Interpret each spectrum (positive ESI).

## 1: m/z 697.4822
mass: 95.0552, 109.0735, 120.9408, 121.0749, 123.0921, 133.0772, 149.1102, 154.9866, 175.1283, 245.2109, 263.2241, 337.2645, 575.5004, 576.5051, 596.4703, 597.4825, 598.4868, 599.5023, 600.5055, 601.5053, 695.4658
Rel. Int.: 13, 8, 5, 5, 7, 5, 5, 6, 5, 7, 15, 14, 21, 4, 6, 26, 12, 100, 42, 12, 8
assignment: -, -, -, -, -, -, -, -, -, C14H29O3+, -, -, C37H67O4+, -, -, -, -, C39H67O4+ (H3PO4 lost), -, -, -
Annotation: Ion C39H70O8P+, likely [M+H]+ of C39H69O8P; structure open. RT = 549 s

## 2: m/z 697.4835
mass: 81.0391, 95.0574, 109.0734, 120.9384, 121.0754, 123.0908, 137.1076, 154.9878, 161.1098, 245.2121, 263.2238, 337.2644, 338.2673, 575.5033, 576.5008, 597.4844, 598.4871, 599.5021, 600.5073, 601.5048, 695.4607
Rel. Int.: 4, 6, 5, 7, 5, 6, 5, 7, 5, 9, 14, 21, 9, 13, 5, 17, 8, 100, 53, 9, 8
assignment: -, -, -, -, -, -, -, -, -, C14H29O3+, -, -, -, C37H67O4+, -, -, -, C39H67O4+ (H3PO4 lost), -, -, -
Annotation: Ion C39H70O8P+, likely [M+H]+ of C39H69O8P; structure open. RT = 551 s

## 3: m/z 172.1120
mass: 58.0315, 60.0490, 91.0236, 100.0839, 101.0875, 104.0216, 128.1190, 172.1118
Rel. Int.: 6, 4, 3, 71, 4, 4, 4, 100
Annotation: No confident match or formula. RT = 551 s

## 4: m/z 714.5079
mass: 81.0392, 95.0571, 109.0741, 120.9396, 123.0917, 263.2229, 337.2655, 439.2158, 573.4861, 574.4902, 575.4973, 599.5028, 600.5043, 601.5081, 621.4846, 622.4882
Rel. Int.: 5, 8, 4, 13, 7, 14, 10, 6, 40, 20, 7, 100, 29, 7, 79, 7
assignment: -, -, -, -, -, C14H31O4+, -, -, C37H65O4+, -, -, -, -, -, C34H70O7P+ (C5H3NO lost), -
Annotation: Lipid: PE 34:3 (C39H72NO8P, [M+H]+). RT = 552 s

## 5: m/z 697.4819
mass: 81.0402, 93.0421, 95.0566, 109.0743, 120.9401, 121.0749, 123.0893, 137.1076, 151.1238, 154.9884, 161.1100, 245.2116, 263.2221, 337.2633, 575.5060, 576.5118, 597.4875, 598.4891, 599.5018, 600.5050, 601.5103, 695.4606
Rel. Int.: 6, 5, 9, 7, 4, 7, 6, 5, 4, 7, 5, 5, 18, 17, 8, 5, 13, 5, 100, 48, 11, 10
assignment: -, -, -, -, -, -, -, -, -, C6H4O3P+, -, C14H29O3+, C14H31O4+, -, C37H67O4+, -, C39H65O4+ (H5O4P lost), -, C39H67O4+ (H3PO4 lost), -, -, -
Annotation: Ion C39H70O8P+, likely [M+H]+ of C39H69O8P; structure open. Class: Glycerophospholipids. RT = 552 s

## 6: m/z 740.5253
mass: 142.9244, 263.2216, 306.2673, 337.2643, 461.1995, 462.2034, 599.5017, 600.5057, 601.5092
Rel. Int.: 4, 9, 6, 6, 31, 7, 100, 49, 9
assignment: -, C14H31O4+, -, -, -, -, C39H67O4+, -, -
Annotation: Lipid: PE 36:4 (C41H74NO8P, [M+H]+). Only the total of carbons and double bonds is known. RT = 553 s

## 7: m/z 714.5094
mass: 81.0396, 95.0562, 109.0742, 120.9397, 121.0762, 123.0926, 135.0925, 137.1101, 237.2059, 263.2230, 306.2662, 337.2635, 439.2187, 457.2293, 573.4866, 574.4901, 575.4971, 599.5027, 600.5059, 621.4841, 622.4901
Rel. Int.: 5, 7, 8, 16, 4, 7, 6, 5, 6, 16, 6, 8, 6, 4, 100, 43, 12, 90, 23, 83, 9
assignment: -, -, -, -, -, -, -, -, -, C14H31O4+, -, -, -, -, C37H65O4+, -, -, -, -, C34H70O7P+ (C5H3NO lost), -
Annotation: PE 34:3, C39H72NO8P, [M+H]+; phosphatidylethanolamine by its class-specific fragments. RT = 554 s

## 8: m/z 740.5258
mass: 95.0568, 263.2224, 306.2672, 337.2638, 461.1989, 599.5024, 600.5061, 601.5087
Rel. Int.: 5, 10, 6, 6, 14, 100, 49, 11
assignment: -, C14H31O4+, -, -, -, C39H67O4+, -, -
Annotation: Lipid: PE 36:4 (C41H74NO8P, [M+H]+). RT = 555 s

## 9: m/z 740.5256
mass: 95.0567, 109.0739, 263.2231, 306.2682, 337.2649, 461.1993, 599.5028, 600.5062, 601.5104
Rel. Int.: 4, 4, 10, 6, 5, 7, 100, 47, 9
assignment: -, -, C14H31O4+, -, -, -, C39H67O4+, -, -
Annotation: phosphatidylethanolamine; PE 36:4; C41H74NO8P; [M+H]+. RT = 556 s

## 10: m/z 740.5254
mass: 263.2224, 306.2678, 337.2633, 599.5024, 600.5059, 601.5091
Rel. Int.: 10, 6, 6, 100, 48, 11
assignment: C14H31O4+, -, -, C39H67O4+, -, -
Annotation: Fragments are those of a phosphatidylethanolamine. Mass fits PE 36:4, C41H74NO8P, as [M+H]+. RT = 558 s

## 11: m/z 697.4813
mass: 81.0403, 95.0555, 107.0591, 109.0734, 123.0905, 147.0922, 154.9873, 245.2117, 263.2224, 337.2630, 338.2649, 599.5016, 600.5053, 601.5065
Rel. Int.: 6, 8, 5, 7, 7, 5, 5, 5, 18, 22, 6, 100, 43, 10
assignment: -, -, -, -, -, -, -, C14H29O3+, C14H31O4+, -, -, C39H67O4+ (H3PO4 lost), -, -
Annotation: Ion C39H70O8P+, likely [M+H]+ of C39H69O8P; structure open. Class: Glycerophospholipids. RT = 560 s

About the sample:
Source: Collybia cirrhata
Mass spectrometer: impact HD
Setting: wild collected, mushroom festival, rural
Extract: methanol
Material: mushroom fruiting body tissue
Study: Mount Pisgah Mushrooms 2019 Samples
Tags: Mushrooms, Mount Pisgah
